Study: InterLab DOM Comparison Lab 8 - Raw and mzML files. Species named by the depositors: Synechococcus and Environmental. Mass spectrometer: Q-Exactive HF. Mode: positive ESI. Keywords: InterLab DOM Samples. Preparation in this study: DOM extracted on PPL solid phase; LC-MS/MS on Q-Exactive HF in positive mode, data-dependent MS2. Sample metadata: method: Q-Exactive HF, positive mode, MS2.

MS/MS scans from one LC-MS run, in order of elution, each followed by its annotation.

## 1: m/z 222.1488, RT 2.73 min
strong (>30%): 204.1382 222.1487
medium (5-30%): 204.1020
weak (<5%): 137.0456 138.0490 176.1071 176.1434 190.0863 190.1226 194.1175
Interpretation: Ion formula C13H20NO2+; adduct and structure open.
Peak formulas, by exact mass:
176.1071 C11H14NO+ (C2H6O lost)
176.1434 C12H18N+ (CH2O2 lost)
190.1226 C12H16NO+ (CH4O lost)
204.1382 C13H18NO+ (H2O lost)
222.1487 C13H20NO2+ (precursor)

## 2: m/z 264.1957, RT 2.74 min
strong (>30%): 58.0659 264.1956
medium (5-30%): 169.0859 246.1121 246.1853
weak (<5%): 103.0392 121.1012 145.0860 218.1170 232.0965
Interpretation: Ion C16H26NO2+, likely [M+H]+ of C16H25NO2; structure open.
Ranked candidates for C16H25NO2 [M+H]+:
Desvenlafaxine, CN(C)CC(c1ccc(O)cc1)C1(O)CCCCC1, p=25%
Tramadol, COc1cccc(C2(O)CCCCC2CN(C)C)c1, p=5%
COc1ccc(C(CN(C)C)C2(O)CCCC2)cc1, p=4%
none of these, p=66%
Peak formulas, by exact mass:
58.0659 C3H8N+
121.1012 C9H13+
246.1853 C16H24NO+ (H2O lost)
264.1956 C16H26NO2+ (precursor)

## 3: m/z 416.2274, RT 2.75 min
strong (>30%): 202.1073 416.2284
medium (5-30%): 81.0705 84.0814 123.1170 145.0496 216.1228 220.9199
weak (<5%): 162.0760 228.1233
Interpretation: Ion C20H34NO8+, likely [M+H]+ of C20H33NO8; structure open.
Ranked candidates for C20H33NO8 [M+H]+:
COC(=O)CCC(=O)OC1CC(C)(C)N(CCOC(=O)CCC(=O)O)C(C)(C)C1 (in silico), p=21%
none of these, p=79%
Peak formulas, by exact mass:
81.0705 C6H9+
84.0814 C5H10N+
123.1170 C9H15+
145.0496 C6H9O4+
162.0760 C6H12NO4+
202.1073 C9H16NO4+
216.1228 C10H18NO4+
228.1233 C11H18NO4+
416.2284 C20H34NO8+ (precursor)

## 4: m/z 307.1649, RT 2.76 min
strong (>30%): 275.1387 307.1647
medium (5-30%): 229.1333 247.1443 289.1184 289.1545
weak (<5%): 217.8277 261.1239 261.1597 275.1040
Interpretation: Ion C16H23N2O4+, likely [M+H]+ of C16H22N2O4; structure open.
Peak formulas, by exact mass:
229.1333 C14H17N2O+ (C2H6O3 lost)
247.1443 C14H19N2O2+ (C2H4O2 lost)
275.1387 C15H19N2O3+ (CH4O lost)
289.1545 C16H21N2O3+ (H2O lost)
307.1647 C16H23N2O4+ (precursor)

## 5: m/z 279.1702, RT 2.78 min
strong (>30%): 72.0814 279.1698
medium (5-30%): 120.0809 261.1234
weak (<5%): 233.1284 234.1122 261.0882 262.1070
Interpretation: Ion C15H23N2O3+, likely [M+H]+ of C15H22N2O3; structure open. Likely class: Carboxylic acids and derivatives.
Peak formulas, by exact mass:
72.0814 C4H10N+
120.0809 C8H10N+
279.1698 C15H23N2O3+ (precursor)

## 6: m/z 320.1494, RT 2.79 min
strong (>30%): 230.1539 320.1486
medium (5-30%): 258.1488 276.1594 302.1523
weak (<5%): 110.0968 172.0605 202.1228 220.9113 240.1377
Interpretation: Ion formula C17H22NO5+; adduct and structure open.
Peak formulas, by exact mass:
110.0968 C7H12N+
172.0605 C7H10NO4+
202.1228 C13H16NO+
230.1539 C15H20NO+ (C2H2O4 lost)
258.1488 C16H20NO2+ (CH2O3 lost)
276.1594 C16H22NO3+ (CO2 lost)
320.1486 C17H22NO5+ (precursor)

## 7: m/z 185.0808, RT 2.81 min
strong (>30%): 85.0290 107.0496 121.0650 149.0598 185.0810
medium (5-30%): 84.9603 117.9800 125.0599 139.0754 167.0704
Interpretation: Ion formula C9H13O4+; adduct and structure open.
Peak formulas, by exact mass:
85.0290 C4H5O2+
107.0496 C7H7O+ (C2H6O3 lost)
121.0650 C8H9O+ (CH2O2 + H2O lost)
125.0599 C7H9O2+ (C2H4O2 lost)
139.0754 C8H11O2+ (CH2O2 lost)
149.0598 C9H9O2+ (2 H2O lost)
167.0704 C9H11O3+ (H2O lost)
185.0810 C9H13O4+ (precursor)

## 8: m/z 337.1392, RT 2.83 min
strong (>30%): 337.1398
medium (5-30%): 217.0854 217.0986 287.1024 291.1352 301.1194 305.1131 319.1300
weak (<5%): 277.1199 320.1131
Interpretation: Ion formula C16H21N2O6+; adduct and structure open.
Peak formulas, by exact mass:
217.0854 C13H13O3+
287.1024 C15H15N2O4+ (CH6O2 lost)
291.1352 C15H19N2O4+ (CH2O2 lost)
301.1194 C16H17N2O4+ (2 H2O lost)
305.1131 C15H17N2O5+ (CH4O lost)
319.1300 C16H19N2O5+ (H2O lost)
320.1131 C16H18NO6+ (NH3 lost)
337.1398 C16H21N2O6+ (precursor)

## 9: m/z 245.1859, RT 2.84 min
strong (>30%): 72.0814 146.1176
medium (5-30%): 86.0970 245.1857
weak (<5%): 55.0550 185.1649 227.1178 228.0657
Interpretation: Ion C12H25N2O3+, likely [M+H]+ of C12H24N2O3; structure open. Likely class: Carboxylic acids and derivatives.
Peak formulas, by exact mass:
55.0550 C4H7+
72.0814 C4H10N+
86.0970 C5H12N+
146.1176 C7H16NO2+ (C5H9NO lost)
245.1857 C12H25N2O3+ (precursor)

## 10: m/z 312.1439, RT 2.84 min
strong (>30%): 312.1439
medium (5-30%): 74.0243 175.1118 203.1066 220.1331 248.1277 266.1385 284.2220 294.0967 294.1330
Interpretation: Ion C15H22NO6+, likely [M+H]+ of C15H21NO6; structure open.
Ranked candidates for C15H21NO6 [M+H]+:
Domoic acid, CC(=CC=CC(C)C(=O)O)C1CNC(C(=O)O)C1CC(=O)O, p=28%
none of these, p=72%
Peak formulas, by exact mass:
74.0243 C2H4NO2+
175.1118 C12H15O+
203.1066 C13H15O2+
220.1331 C13H18NO2+ (C2H4O4 lost)
248.1277 C14H18NO3+ (CH2O2 + H2O lost)
266.1385 C14H20NO4+ (CH2O2 lost)
312.1439 C15H22NO6+ (precursor)

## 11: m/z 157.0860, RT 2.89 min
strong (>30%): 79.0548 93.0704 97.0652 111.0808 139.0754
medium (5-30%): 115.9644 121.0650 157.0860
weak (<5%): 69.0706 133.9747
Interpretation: Ion formula C8H13O3+; adduct and structure open.
Peak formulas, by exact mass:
69.0706 C5H9+ (C3H4O3 lost)
79.0548 C6H7+ (C2H6O3 lost)
93.0704 C7H9+ (CH2O2 + H2O lost)
97.0652 C6H9O+ (C2H4O2 lost)
111.0808 C7H11O+ (CH2O2 lost)
121.0650 C8H9O+ (2 H2O lost)
139.0754 C8H11O2+ (H2O lost)
157.0860 C8H13O3+ (precursor)

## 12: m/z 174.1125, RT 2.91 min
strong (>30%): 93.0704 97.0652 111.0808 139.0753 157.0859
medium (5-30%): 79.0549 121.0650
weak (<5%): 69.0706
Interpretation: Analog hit: gamma-Octanolactone | CCCCC1CCC(=O)O1 | [M+NH4]+ | delta +13.9793 | +O -H2. That gives C8H12O3 ([M+NH4]+). Reads as CH2 oxidized to a carbonyl. The link is tentative.
Peak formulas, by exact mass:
69.0706 C5H9+
79.0549 C6H7+ (C2H9NO3 lost)
97.0652 C6H9O+ (C2H7NO2 lost)
111.0808 C7H11O+ (CH5NO2 lost)
121.0650 C8H9O+ (2 H2O + NH3 lost)
139.0753 C8H11O2+ (H2O + NH3 lost)
157.0859 C8H13O3+ (NH3 lost)

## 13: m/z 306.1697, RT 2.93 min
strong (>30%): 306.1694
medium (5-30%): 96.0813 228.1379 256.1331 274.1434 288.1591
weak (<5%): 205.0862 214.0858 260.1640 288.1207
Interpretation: Ion C17H24NO4+, likely [M+H]+ of C17H23NO4; structure open.
Peak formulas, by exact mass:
96.0813 C6H10N+
205.0862 C12H13O3+
228.1379 C15H18NO+ (C2H6O3 lost)
256.1331 C16H18NO2+ (CH6O2 lost)
260.1640 C16H22NO2+ (CH2O2 lost)
274.1434 C16H20NO3+ (CH4O lost)
288.1591 C17H22NO3+ (H2O lost)
306.1694 C17H24NO4+ (precursor)

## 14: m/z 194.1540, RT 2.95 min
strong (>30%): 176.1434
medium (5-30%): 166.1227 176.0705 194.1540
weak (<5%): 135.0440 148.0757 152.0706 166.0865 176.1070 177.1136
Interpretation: Ion C12H20NO+, likely [M+H]+ of C12H19NO; structure open.
Ranked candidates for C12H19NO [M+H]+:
Etafedrine, CCN(C)C(C)C(O)c1ccccc1, p=29%
2-(methylamino)-1-(4-propan-2-ylphenyl)ethanol, CNCC(O)c1ccc(C(C)C)cc1, p=6%
2-(butylamino)-1-phenylethanol, CCCCNCC(O)c1ccccc1, p=3%
none of these, p=62%
Peak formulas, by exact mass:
166.1227 C10H16NO+ (C2H4 lost)
176.1434 C12H18N+ (H2O lost)
194.1540 C12H20NO+ (precursor)

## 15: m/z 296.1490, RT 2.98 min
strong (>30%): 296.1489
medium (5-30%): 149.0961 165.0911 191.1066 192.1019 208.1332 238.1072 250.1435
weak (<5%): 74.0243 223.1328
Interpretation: Ion C15H22NO5+, likely [M+H]+ of C15H21NO5; structure open.
Peak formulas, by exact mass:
74.0243 C2H4NO2+
149.0961 C10H13O+
165.0911 C10H13O2+
191.1066 C12H15O2+
192.1019 C11H14NO2+
208.1332 C12H18NO2+ (C3H4O3 lost)
223.1328 C13H19O3+ (C2H3NO2 lost)
238.1072 C12H16NO4+ (C3H6O lost)
250.1435 C14H20NO3+ (CH2O2 lost)
296.1489 C15H22NO5+ (precursor)

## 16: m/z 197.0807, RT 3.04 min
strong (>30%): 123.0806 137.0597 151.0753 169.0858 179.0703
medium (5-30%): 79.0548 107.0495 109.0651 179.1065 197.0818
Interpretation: Ion formula C10H13O4+; adduct and structure open.
Peak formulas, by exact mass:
79.0548 C6H7+
107.0495 C7H7O+ (C3H6O3 lost)
109.0651 C7H9O+ (C3H4O3 lost)
123.0806 C8H11O+ (C2H2O3 lost)
137.0597 C8H9O2+ (C2H4O2 lost)
151.0753 C9H11O2+ (CH2O2 lost)
169.0858 C9H13O3+ (CO lost)
179.0703 C10H11O3+ (H2O lost)
197.0818 C10H13O4+ (precursor)

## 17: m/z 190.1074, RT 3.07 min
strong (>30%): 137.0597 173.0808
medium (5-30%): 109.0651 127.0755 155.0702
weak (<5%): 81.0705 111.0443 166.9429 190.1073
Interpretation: Ion formula C8H16NO4+; adduct and structure open.
Peak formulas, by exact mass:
81.0705 C6H9+
109.0651 C7H9O+ (CH7NO3 lost)
111.0443 C6H7O2+ (C2H9NO2 lost)
127.0755 C7H11O2+ (CH5NO2 lost)
137.0597 C8H9O2+ (2 H2O + NH3 lost)
155.0702 C8H11O3+ (H2O + NH3 lost)
173.0808 C8H13O4+ (NH3 lost)
190.1073 C8H16NO4+ (precursor)

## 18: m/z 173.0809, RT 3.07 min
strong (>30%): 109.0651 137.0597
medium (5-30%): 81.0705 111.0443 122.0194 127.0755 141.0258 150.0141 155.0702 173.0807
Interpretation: Ion formula C8H13O4+; adduct and structure open. Possibly an in-source product of 17.
Peak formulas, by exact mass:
81.0705 C6H9+ (C2H4O4 lost)
109.0651 C7H9O+ (CH2O2 + H2O lost)
111.0443 C6H7O2+ (C2H6O2 lost)
127.0755 C7H11O2+ (CH2O2 lost)
137.0597 C8H9O2+ (2 H2O lost)
155.0702 C8H11O3+ (H2O lost)
173.0807 C8H13O4+ (precursor)

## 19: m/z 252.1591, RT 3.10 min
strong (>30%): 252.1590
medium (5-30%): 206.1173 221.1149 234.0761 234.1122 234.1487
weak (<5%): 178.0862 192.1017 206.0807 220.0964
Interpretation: Ion formula C14H22NO3+; adduct and structure open.
Peak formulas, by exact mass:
178.0862 C10H12NO2+ (C4H10O lost)
192.1017 C11H14NO2+ (C3H8O lost)
206.1173 C12H16NO2+ (C2H6O lost)
234.1487 C14H20NO2+ (H2O lost)
252.1590 C14H22NO3+ (precursor)

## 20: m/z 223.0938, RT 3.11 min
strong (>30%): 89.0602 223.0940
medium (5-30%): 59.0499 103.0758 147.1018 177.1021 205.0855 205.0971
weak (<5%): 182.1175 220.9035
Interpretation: Ion C10H16NaO4+, likely [M+Na]+ of C10H16O4; structure open. Another ion of the same compound would help confirm this.
Peak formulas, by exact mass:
59.0499 C3H7O+
89.0602 C4H9O2+
103.0758 C5H11O2+
147.1018 C7H15O3+ (C3HNaO lost)
223.0940 C10H16NaO4+ (precursor)

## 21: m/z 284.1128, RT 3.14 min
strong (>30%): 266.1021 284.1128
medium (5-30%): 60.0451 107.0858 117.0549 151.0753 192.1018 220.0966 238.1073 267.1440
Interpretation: Ion C13H18NO6+, likely [M+H]+ of C13H17NO6; structure open.
Peak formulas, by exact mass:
60.0451 C2H6NO+
107.0858 C8H11+
117.0549 C5H9O3+
151.0753 C9H11O2+
192.1018 C11H14NO2+ (C2H4O4 lost)
220.0966 C12H14NO3+ (CH2O2 + H2O lost)
238.1073 C12H16NO4+ (CH2O2 lost)
266.1021 C13H16NO5+ (H2O lost)
284.1128 C13H18NO6+ (precursor)

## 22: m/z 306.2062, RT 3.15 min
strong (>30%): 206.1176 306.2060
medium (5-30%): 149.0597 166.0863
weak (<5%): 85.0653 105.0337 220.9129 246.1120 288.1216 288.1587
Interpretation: Ion C18H28NO3+, likely [M+H]+ of C18H27NO3; structure open.
Ranked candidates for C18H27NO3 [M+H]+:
CC1(C)CC(O)CC(C)(C)N1CCOC(=O)c1ccccc1 (in silico), p=13%
none of these, p=87%
Peak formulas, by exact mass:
85.0653 C5H9O+
105.0337 C7H5O+
149.0597 C9H9O2+
166.0863 C9H12NO2+
206.1176 C12H16NO2+
306.2060 C18H28NO3+ (precursor)

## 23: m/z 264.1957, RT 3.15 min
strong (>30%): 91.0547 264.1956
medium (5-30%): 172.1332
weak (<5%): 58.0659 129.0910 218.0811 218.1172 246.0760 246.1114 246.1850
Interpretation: Ion C16H26NO2+, likely [M]+ of C16H26NO2; structure open.
Ranked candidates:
COC(=O)CCCCC[N+](C)(C)Cc1ccccc1 as [M]+ (in silico), p=21%
methyl 6-[benzyl(ethyl)amino]hexanoate, CCN(CCCCCC(=O)OC)Cc1ccccc1 as [M+H]+, p=9%
none of these, p=70%
Peak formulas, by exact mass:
58.0659 C3H8N+
91.0547 C7H7+
129.0910 C7H13O2+
172.1332 C9H18NO2+ (C7H8 lost)
246.1850 C16H24NO+ (H2O lost)
264.1956 C16H26NO2+ (precursor)

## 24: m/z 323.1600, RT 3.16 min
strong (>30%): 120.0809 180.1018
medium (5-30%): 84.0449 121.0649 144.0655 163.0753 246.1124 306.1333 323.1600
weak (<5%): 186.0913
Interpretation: Ion formula C16H23N2O5+; adduct and structure open. Likely class: Carboxylic acids and derivatives.
Peak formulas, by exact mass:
84.0449 C4H6NO+
120.0809 C8H10N+
121.0649 C8H9O+
144.0655 C6H10NO3+
163.0753 C10H11O2+
180.1018 C10H14NO2+
186.0913 C12H12NO+
246.1124 C14H16NO3+ (C2H7NO2 lost)
306.1333 C16H20NO5+ (NH3 lost)
323.1600 C16H23N2O5+ (precursor)

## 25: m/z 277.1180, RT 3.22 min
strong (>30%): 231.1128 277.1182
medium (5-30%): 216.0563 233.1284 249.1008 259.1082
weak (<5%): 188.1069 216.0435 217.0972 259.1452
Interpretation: Ion formula C14H17N2O4+; adduct and structure open.
Peak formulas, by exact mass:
188.1069 C12H14NO+ (C2H3NO3 lost)
217.0972 C12H13N2O2+ (C2H4O2 lost)
231.1128 C13H15N2O2+ (CH2O2 lost)
233.1284 C13H17N2O2+ (CO2 lost)
249.1008 C13H15NO4+•
259.1082 C14H15N2O3+ (H2O lost)
277.1182 C14H17N2O4+ (precursor)

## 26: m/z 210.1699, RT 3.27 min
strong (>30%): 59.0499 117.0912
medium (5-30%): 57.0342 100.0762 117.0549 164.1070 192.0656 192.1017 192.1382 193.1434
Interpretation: Ion C9H24NO4+, likely [M+NH4]+ of C9H20O4; structure open. Likely class: Organooxygen compounds.
Peak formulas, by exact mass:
57.0342 C3H5O+
59.0499 C3H7O+
117.0912 C6H13O2+ (C3H11NO2 lost)
193.1434 C9H21O4+ (NH3 lost)

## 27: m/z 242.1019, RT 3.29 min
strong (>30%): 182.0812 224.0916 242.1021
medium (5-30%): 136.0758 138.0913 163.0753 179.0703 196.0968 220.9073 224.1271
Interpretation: Ion C11H16NO5+, likely [M+H]+ of C11H15NO5; structure open.
Peak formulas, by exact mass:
136.0758 C8H10NO+
138.0913 C8H12NO+
163.0753 C10H11O2+ (CH5NO3 lost)
179.0703 C10H11O3+ (CH5NO2 lost)
182.0812 C9H12NO3+ (C2H4O2 lost)
196.0968 C10H14NO3+ (CH2O2 lost)
224.0916 C11H14NO4+ (H2O lost)
242.1021 C11H16NO5+ (precursor)

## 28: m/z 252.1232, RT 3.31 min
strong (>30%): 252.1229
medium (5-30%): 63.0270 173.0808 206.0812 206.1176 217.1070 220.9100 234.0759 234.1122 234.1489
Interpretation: Ion formula C13H18NO4+; adduct and structure open.
Peak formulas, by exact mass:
173.0808 C8H13O4+ (C5H5N lost)
206.0812 C11H12NO3+ (C2H6O lost)
206.1176 C12H16NO2+ (CH2O2 lost)
234.1122 C13H16NO3+ (H2O lost)
252.1229 C13H18NO4+ (precursor)

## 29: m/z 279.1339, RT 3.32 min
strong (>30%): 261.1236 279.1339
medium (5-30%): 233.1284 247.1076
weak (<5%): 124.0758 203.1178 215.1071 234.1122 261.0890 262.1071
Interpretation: Tentative composition C14H19N2O4+.
Peak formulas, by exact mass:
124.0758 C7H10NO+
203.1178 C12H15N2O+ (C2H4O3 lost)
233.1284 C13H17N2O2+ (CH2O2 lost)
234.1122 C13H16NO3+ (CH3NO lost)
247.1076 C13H15N2O3+ (CH4O lost)
261.1236 C14H17N2O3+ (H2O lost)
262.1071 C14H16NO4+ (NH3 lost)
279.1339 C14H19N2O4+ (precursor)

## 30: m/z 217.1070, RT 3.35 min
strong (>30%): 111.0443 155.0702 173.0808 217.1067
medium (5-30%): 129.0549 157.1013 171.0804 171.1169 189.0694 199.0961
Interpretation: Ion formula C10H17O5+; adduct and structure open.
Peak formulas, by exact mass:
111.0443 C6H7O2+
129.0549 C6H9O3+ (C4H8O2 lost)
155.0702 C8H11O3+ (C2H6O2 lost)
173.0808 C8H13O4+ (C2H4O lost)
199.0961 C10H15O4+ (H2O lost)
217.1067 C10H17O5+ (precursor)
